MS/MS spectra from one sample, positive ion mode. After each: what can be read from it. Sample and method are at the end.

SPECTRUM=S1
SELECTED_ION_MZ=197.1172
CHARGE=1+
197.1172[999][C11H17O3+ precursor] 179.1066[714][C11H15O2+ (loss of H2O)] 165.0547[15] 161.0961[164][C11H13O+ (loss of 2 H2O)] 151.1118[29][C10H15O+ (loss of CH2O2)]
137.0961[26][C9H13O+ (loss of C2H4O2)] 137.0598[23][C8H9O2+ (loss of C3H8O)] 135.1169[369][C10H15+ (loss of CH2O3)] 133.1013[161][C10H13+ (loss of CH2O2 + H2O)] 121.0650[21][C8H9O+ (loss of C3H8O2)]
119.0858[20][C9H11+ (loss of C2H6O3)] 109.1015[18][C8H13+ (loss of C3H4O3)] 109.0651[17][C7H9O+ (loss of C4H8O2)] 107.0859[177][C8H11+ (loss of C3H6O3)] 105.0703[19][C8H9+ (loss of C3H8O3)]
95.0496[15][C6H7O+] 93.0704[53][C7H9+]
//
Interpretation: Neutral formula C11H16O3 ([M+H]+); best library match Loliolide, SMILES CC1(C)CC(O)CC2(C)OC(=O)C=C12. tR 4.7 min.

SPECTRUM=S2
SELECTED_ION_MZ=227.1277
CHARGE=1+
227.1279[383][C12H19O4+ precursor] 209.1173[715][C12H17O3+ (loss of H2O)] 195.0654[89] 191.1067[803][C12H15O2+ (loss of 2 H2O)] 181.1222[112][C11H17O2+ (loss of CH2O2)]
177.0910[112][C11H13O2+ (loss of CH6O2)] 167.0704[185][C9H11O3+ (loss of C3H8O)] 163.1118[444][C11H15O+ (loss of CH2O2 + H2O)] 149.0962[175][C10H13O+ (loss of C2H6O3)] 145.1013[256][C11H13+ (loss of CH6O4)]
135.0805[133][C9H11O+ (loss of C3H8O3)] 123.0807[97][C8H11O+] 121.1015[100][C9H13+] 113.0600[999][C6H9O2+] 109.0652[419][C7H9O+]
99.0445[222][C5H7O2+] 95.0497[131][C6H7O+] 91.0548[318][C7H7+]
//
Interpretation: C12H19O4+; most likely C12H18O4 as [M+H]+. No structure assigned. Estimated probability 0.95. tR 4.7 min.

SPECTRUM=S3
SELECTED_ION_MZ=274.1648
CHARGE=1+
274.1649[155][C13H24NO5+ precursor] 257.1382[404][C13H21O5+ (loss of NH3)] 239.1277[999][C13H19O4+ (loss of H2O + NH3)] 221.1172[428][C13H17O3+ (loss of 2 H2O + NH3)] 211.1329[348][C12H19O3+ (loss of CH5NO2)]
203.1068[95][C13H15O2+ (loss of H9NO3)] 193.1224[535][C12H17O2+ (loss of CH7NO3)] 183.1381[55][C11H19O2+ (loss of C2H5NO3)] 175.1118[119][C12H15O+ (loss of CH9NO4)] 169.1223[80][C10H17O2+]
165.1273[48][C11H17O+] 151.1118[71][C10H15O+] 147.1169[51][C11H15+] 113.0600[361][C6H9O2+] 111.0808[306][C7H11O+]
111.0444[191][C6H7O2+] 109.0651[89][C7H9O+] 101.0602[234][C5H9O2+]
//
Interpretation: Ion formula C13H24NO5+; adduct and structure open. Estimated probability 1.00. tR 4.8 min.

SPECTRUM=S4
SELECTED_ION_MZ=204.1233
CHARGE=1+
187.0965[188][C9H15O4+ (loss of NH3)] 169.0859[999][C9H13O3+ (loss of H2O + NH3)] 155.0702[74][C8H11O3+ (loss of CH7NO)] 151.0753[29] 144.0654[25]
141.0910[128][C8H13O2+ (loss of CH5NO2)] 138.0550[55] 137.0597[70][C8H9O2+ (loss of CH9NO2)] 127.0753[40] 126.0551[26]
109.0651[99][C7H9O+ (loss of C2H9NO3)] 91.0548[42][C7H7+] 81.0705[57][C6H9+]
//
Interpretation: Ion formula C9H18NO4+; adduct and structure open. Estimated probability 1.00. tR 4.8 min.

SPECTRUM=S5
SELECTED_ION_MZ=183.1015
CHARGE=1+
183.1016[533][C10H15O3+ precursor] 165.0911[236][C10H13O2+ (loss of H2O)] 159.9692[66] 155.1066[68][C9H15O2+ (loss of CO)] 151.0754[328][C9H11O2+ (loss of CH4O)]
151.0390[150] 137.0962[200][C9H13O+ (loss of CH2O2)] 133.0649[65][C9H9O+ (loss of CH6O2)] 131.9744[83] 123.0806[999][C8H11O+ (loss of C2H4O2)]
123.0442[69][C7H7O2+ (loss of C3H8O)] 119.0858[85][C9H11+ (loss of CH2O2 + H2O)] 118.9675[66] 113.9640[135] 109.0651[276][C7H9O+ (loss of C3H6O2)]
105.0702[116][C8H9+ (loss of C2H6O3)] 95.0860[247][C7H11+ (loss of C3H4O3)] 95.0497[63][C6H7O+ (loss of C4H8O2)]
//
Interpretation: Ion formula C10H15O3+; adduct and structure open. Estimated probability 0.98. tR 4.8 min.

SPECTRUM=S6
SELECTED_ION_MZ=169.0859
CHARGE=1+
169.0859[805][C9H13O3+ precursor] 155.0702[34] 151.0754[223][C9H11O2+ (loss of H2O)] 141.0910[196][C8H13O2+ (loss of CO)] 137.0597[378][C8H9O2+ (loss of CH4O)]
133.0650[35] 127.0755[125][C7H11O2+ (loss of C2H2O)] 123.1170[30] 123.0806[161][C8H11O+ (loss of CH2O2)] 109.0651[999][C7H9O+ (loss of C2H4O2)]
105.0703[38] 99.0809[114][C6H11O+ (loss of C3H2O2)] 95.0860[68][C7H11+ (loss of C2H2O3)] 95.0496[99][C6H7O+ (loss of C3H6O2)] 91.0547[393][C7H7+ (loss of C2H6O3)]
81.0705[308][C6H9+ (loss of C3H4O3)] 79.0549[80][C6H7+ (loss of C3H6O3)] 55.0186[43][C3H3O+]
//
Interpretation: Ion formula C9H13O3+; adduct and structure open. Estimated probability 1.00. tR 4.9 min.

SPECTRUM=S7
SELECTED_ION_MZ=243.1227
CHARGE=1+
243.1229[60][C12H19O5+ precursor] 229.1069[110][C11H17O5+ (loss of CH2)] 225.1121[73][C12H17O4+ (loss of H2O)] 211.0965[999][C11H15O4+ (loss of CH4O)] 197.1174[51][C11H17O3+ (loss of CH2O2)]
193.0859[611][C11H13O3+ (loss of CH6O2)] 183.1016[262][C10H15O3+ (loss of C2H4O2)] 175.0753[100][C11H11O2+ (loss of CH8O3)] 169.0859[551][C9H13O3+ (loss of C3H6O2)] 165.0910[599][C10H13O2+ (loss of C2H6O3)]
151.0753[412][C9H11O2+ (loss of C3H8O3)] 147.0804[254][C10H11O+ (loss of C2H8O4)] 137.0961[78][C9H13O+] 127.0754[52][C7H11O2+] 123.0807[111][C8H11O+]
119.0857[67][C9H11+] 111.0444[56][C6H7O2+] 95.0496[53][C6H7O+]
//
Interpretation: C12H19O5+; most likely C12H18O5 as [M+H]+. No structure assigned. Estimated probability 0.98. tR 4.9 min.

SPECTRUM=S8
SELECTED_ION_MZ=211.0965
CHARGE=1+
211.0966[478][C11H15O4+ precursor] 193.0860[850][C11H13O3+ (loss of H2O)] 183.1016[194][C10H15O3+ (loss of CO)] 175.0754[109][C11H11O2+ (loss of 2 H2O)] 169.0860[242][C9H13O3+ (loss of C2H2O)]
165.0911[999][C10H13O2+ (loss of CH2O2)] 151.1117[36] 151.0754[389][C9H11O2+ (loss of C2H4O2)] 147.0805[323][C10H11O+ (loss of CH2O2 + H2O)] 137.0962[86][C9H13O+ (loss of C2H2O3)]
133.0649[44][C9H9O+ (loss of C2H6O3)] 123.0807[98][C8H11O+ (loss of C3H4O3)] 119.0858[114][C9H11+ (loss of C2H4O4)] 111.0444[185][C6H7O2+] 109.0652[58][C7H9O+]
105.0703[67][C8H9+] 95.0496[78][C6H7O+] 83.0497[66][C5H7O+]
//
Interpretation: Ion formula C11H15O4+; adduct and structure open. Estimated probability 1.00. May be an in-source fragment of S7. tR 4.9 min.

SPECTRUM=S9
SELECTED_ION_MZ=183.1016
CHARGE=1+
183.1017[110][C10H15O3+ precursor] 169.0860[22] 165.0911[59][C10H13O2+ (loss of H2O)] 159.9692[26] 151.0754[355][C9H11O2+ (loss of CH4O)]
151.0392[26] 141.9834[21] 137.0961[54][C9H13O+ (loss of CH2O2)] 133.0649[22] 131.9744[31]
123.0806[620][C8H11O+ (loss of C2H4O2)] 123.0443[31] 118.9676[29] 113.9640[75] 109.0651[999][C7H9O+ (loss of C3H6O2)]
105.0703[86][C8H9+ (loss of C2H6O3)] 95.0860[108][C7H11+ (loss of C3H4O3)] 81.0704[30]
//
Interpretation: Ion formula C10H15O3+; adduct and structure open. Estimated probability 1.00. Possibly an in-source product of S7. tR 4.9 min.

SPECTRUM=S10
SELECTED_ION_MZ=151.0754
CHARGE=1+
151.0754[417][C9H11O2+ precursor] 133.1013[28] 133.0650[70][C9H9O+ (loss of H2O)] 128.0194[56] 123.0807[999][C8H11O+ (loss of CO)]
123.0444[65][C7H7O2+ (loss of C2H4)] 109.1015[31] 109.0652[82][C7H9O+ (loss of C2H2O)] 107.0859[57][C8H11+ (loss of CO2)] 105.0703[237][C8H9+ (loss of CH2O2)]
95.0860[181][C7H11+ (loss of C2O2)] 95.0496[47][C6H7O+ (loss of C3H4O)] 93.0704[32] 91.0548[58][C7H7+ (loss of C2H4O2)] 87.0046[38]
81.0705[67][C6H9+ (loss of C3H2O2)] 79.0549[48][C6H7+ (loss of C3H4O2)] 67.0550[41][C5H7+ (loss of C4H4O2)]
//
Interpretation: Ion formula C9H11O2+; adduct and structure open. Estimated probability 1.00. Co-elutes with S9, which gives this ion as a fragment: possibly formed in the source. tR 5.0 min.

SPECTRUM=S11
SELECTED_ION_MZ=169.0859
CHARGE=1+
169.0860[541][C9H13O3+ precursor] 151.0754[144][C9H11O2+ (loss of H2O)] 141.0910[649] 137.0598[999][C8H9O2+ (loss of CH4O)] 137.0234[48]
127.0755[153][C7H11O2+ (loss of C2H2O)] 123.1169[36] 123.0806[264][C8H11O+ (loss of CH2O2)] 111.0444[32][C6H7O2+ (loss of C3H6O)] 109.0651[793][C7H9O+ (loss of C2H4O2)]
99.0809[77] 95.0860[182] 95.0496[150][C6H7O+ (loss of C3H6O2)] 93.0704[29][C7H9+ (loss of C2H4O3)] 91.0547[201][C7H7+ (loss of C2H6O3)]
81.0705[319][C6H9+ (loss of C3H4O3)] 79.0548[36][C6H7+ (loss of C3H6O3)] 67.0550[33]
//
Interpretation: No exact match. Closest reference: Vanylglycol, COc1cc(C(O)CO)ccc1O ([M+H-H2O]+ 167.0703), shifted by +2.0157 (+H2). (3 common, 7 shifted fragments) Ion formula C9H13O3+. The scaffold is a hypothesis. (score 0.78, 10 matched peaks). tR 5.0 min.

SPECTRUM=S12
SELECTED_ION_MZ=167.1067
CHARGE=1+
167.1067[556][C10H15O2+ precursor] 149.0962[999][C10H13O+ (loss of H2O)] 139.0754[31] 131.0856[94][C10H11+ (loss of 2 H2O)] 121.1014[353][C9H13+ (loss of CH2O2)]
111.0808[35] 109.0651[53][C7H9O+ (loss of C3H6O)] 107.0859[731][C8H11+ (loss of C2H4O2)] 107.0495[128][C7H7O+ (loss of C3H8O)] 105.0703[209][C8H9+ (loss of C2H6O2)]
102.9707[44] 95.0496[135][C6H7O+ (loss of C4H8O)] 93.0704[249][C7H9+ (loss of C3H6O2)] 85.0654[28] 84.9603[193]
83.0498[31] 79.0549[132][C6H7+ (loss of C4H8O2)] 57.0343[185][C3H5O+]
//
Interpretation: Ion formula C10H15O2+; adduct and structure open. Estimated probability 1.00. tR 5.0 min.

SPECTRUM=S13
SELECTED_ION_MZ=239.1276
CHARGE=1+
239.1277[861][C13H19O4+ precursor] 221.1172[571][C13H17O3+ (loss of H2O)] 218.9529[230] 207.1017[999][C12H15O3+ (loss of CH4O)] 203.1067[238][C13H15O2+ (loss of 2 H2O)]
193.1224[417][C12H17O2+ (loss of CH2O2)] 181.0860[494][C10H13O3+ (loss of C3H6O)] 179.1067[547][C11H15O2+ (loss of C2H4O2)] 179.0704[370][C10H11O3+ (loss of C3H8O)] 175.1117[237][C12H15O+ (loss of CH2O2 + H2O)]
165.0911[302][C10H13O2+ (loss of C3H6O2)] 161.0961[444][C11H13O+ (loss of C2H6O3)] 151.0755[217][C9H11O2+ (loss of C4H8O2)] 149.0597[775][C9H9O2+ (loss of C4H10O2)] 133.1013[221][C10H13+]
121.0651[321][C8H9O+] 107.0495[304][C7H7O+] 95.0496[989][C6H7O+]
//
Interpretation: Ion formula C13H19O4+; adduct and structure open. Estimated probability 1.00. tR 5.0 min.

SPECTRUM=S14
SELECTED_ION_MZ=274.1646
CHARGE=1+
274.1650[49][C13H24NO5+ precursor] 257.1381[116][C13H21O5+ (loss of NH3)] 242.1384[75][C12H20NO4+ (loss of CH4O)] 239.1277[241][C13H19O4+ (loss of H2O + NH3)] 233.0919[59]
225.1119[58][C12H17O4+ (loss of CH7NO)] 221.1171[52][C13H17O3+ (loss of 2 H2O + NH3)] 215.9212[214] 207.1016[999][C12H15O3+ (loss of CH9NO2)] 193.1223[43][C12H17O2+ (loss of CH7NO3)]
192.1018[45][C11H14NO2+ (loss of C2H10O3)] 189.0909[63][C12H13O2+ (loss of CH11NO3)] 181.0860[69][C10H13O3+ (loss of C3H11NO2)] 165.0909[43][C10H13O2+] 161.0961[47][C11H13O+]
149.0598[235][C9H9O2+] 100.0761[153] 95.0496[317][C6H7O+]
//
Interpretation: Ion formula C13H24NO5+; adduct and structure open. Estimated probability 1.00. tR 5.0 min.

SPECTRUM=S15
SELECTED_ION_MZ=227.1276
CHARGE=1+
227.1277[261][C12H19O4+ precursor] 209.1172[999][C12H17O3+ (loss of H2O)] 195.1014[56][C11H15O3+ (loss of CH4O)] 191.1066[402][C12H15O2+ (loss of 2 H2O)] 181.1223[123][C11H17O2+ (loss of CH2O2)]
181.0860[54][C10H13O3+ (loss of C2H6O)] 177.0911[56][C11H13O2+ (loss of CH6O2)] 169.0861[63][C9H13O3+ (loss of C3H6O)] 167.1067[62][C10H15O2+ (loss of C2H4O2)] 167.0703[196][C9H11O3+ (loss of C3H8O)]
163.1117[212][C11H15O+ (loss of CH2O2 + H2O)] 149.0962[166][C10H13O+ (loss of C2H6O3)] 145.1012[117][C11H13+ (loss of CH6O4)] 123.0806[90][C8H11O+] 121.1014[107][C9H13+]
113.0600[53][C6H9O2+] 109.0651[56][C7H9O+] 107.0859[61][C8H11+]
//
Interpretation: Ion formula C12H19O4+; adduct and structure open. Estimated probability 1.00. tR 5.1 min.

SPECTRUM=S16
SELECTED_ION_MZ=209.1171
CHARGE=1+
209.1173[999][C12H17O3+ precursor] 191.1067[423][C12H15O2+ (loss of H2O)] 191.0707[92] 181.0860[126][C10H13O3+ (loss of C2H4)] 177.0548[145]
173.0963[85][C12H13O+ (loss of 2 H2O)] 167.1067[97][C10H15O2+ (loss of C2H2O)] 167.0704[92][C9H11O3+ (loss of C3H6)] 163.1117[390][C11H15O+ (loss of CH2O2)] 163.0753[176][C10H11O2+ (loss of C2H6O)]
149.0962[403][C10H13O+ (loss of C2H4O2)] 149.0598[230][C9H9O2+ (loss of C3H8O)] 145.1013[141][C11H13+ (loss of CH2O2 + H2O)] 135.0805[169][C9H11O+ (loss of C3H6O2)] 121.1013[160][C9H13+ (loss of C3H4O3)]
121.0650[238][C8H9O+ (loss of C4H8O2)] 107.0860[153][C8H11+] 93.0704[135][C7H9+]
//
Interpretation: Ion formula C12H17O3+; adduct and structure open. Estimated probability 0.99. tR 5.1 min.

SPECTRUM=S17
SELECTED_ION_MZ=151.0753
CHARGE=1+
151.0753[370][C9H11O2+ precursor] 141.0910[425] 123.0806[999][C8H11O+ (loss of CO)] 95.0860[244][C7H11+ (loss of C2O2)] 93.0704[28]
81.0705[29] 67.0549[49][C5H7+ (loss of C4H4O2)]
//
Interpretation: Ion formula C9H11O2+; adduct and structure open. Estimated probability 1.00. tR 5.1 min.

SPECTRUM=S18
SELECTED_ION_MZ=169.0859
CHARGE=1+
169.0859[306][C9H13O3+ precursor] 151.0753[128][C9H11O2+ (loss of H2O)] 141.0910[67][C8H13O2+ (loss of CO)] 137.0597[999][C8H9O2+ (loss of CH4O)] 127.0755[36]
123.0806[92][C8H11O+ (loss of CH2O2)] 109.0651[248][C7H9O+ (loss of C2H4O2)] 95.0860[45][C7H11+ (loss of C2H2O3)] 95.0496[95][C6H7O+ (loss of C3H6O2)] 91.0547[40][C7H7+ (loss of C2H6O3)]
81.0705[64][C6H9+ (loss of C3H4O3)]
//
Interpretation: Ion formula C9H13O3+; adduct and structure open. Estimated probability 0.99. tR 5.1 min.

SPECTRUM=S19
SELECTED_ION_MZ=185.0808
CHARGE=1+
185.0810[82][C9H13O4+ precursor] 167.1066[138] 167.0702[53][C9H11O3+ (loss of H2O)] 157.0859[85][C8H13O3+ (loss of CO)] 153.0546[482][C8H9O3+ (loss of CH4O)]
149.0961[148] 143.0703[143][C7H11O3+ (loss of C2H2O)] 139.1117[46] 139.0753[62][C8H11O2+ (loss of CH2O2)] 125.0962[77]
125.0598[999][C7H9O2+ (loss of C2H4O2)] 121.1014[80] 117.9799[49] 111.0443[301][C6H7O2+ (loss of C3H6O2)] 107.0858[108][C8H11+ (loss of CH2O4)]
97.0652[454][C6H9O+ (loss of C3H4O3)] 93.0703[53][C7H9+ (loss of C2H4O4)] 79.0548[49][C6H7+]
//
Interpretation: Ion formula C9H13O4+; adduct and structure open. Estimated probability 1.00. tR 5.1 min.

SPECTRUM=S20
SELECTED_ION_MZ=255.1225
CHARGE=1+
255.1225[782][C13H19O5+ precursor] 237.1120[756][C13H17O4+ (loss of H2O)] 223.0966[592][C12H15O4+ (loss of CH4O)] 219.1013[280][C13H15O3+ (loss of 2 H2O)] 217.0705[628]
214.0896[340] 209.1173[524][C12H17O3+ (loss of CH2O2)] 205.0859[340][C12H13O3+ (loss of CH6O2)] 195.1015[999][C11H15O3+ (loss of C2H4O2)] 195.0653[293][C10H11O4+ (loss of C3H8O)]
191.1065[351][C12H15O2+ (loss of CH2O2 + H2O)] 177.0910[786][C11H13O2+ (loss of C2H6O3)] 163.0751[324][C10H11O2+ (loss of C3H8O3)] 158.0271[516] 149.0961[459][C10H13O+]
141.0005[457] 135.0804[343][C9H11O+] 107.0859[290][C8H11+]
//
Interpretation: Ion formula C13H19O5+; adduct and structure open. Estimated probability 0.99. tR 5.2 min.

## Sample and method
Species named by the depositors: Synechococcus and Environmental
MS platform: Q-Exactive HF
Preparation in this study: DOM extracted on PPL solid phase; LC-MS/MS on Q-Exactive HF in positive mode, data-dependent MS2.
Method: Q-Exactive HF, positive mode, MS2
Project: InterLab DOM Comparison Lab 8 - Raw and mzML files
Keywords: InterLab DOM Samples
Repository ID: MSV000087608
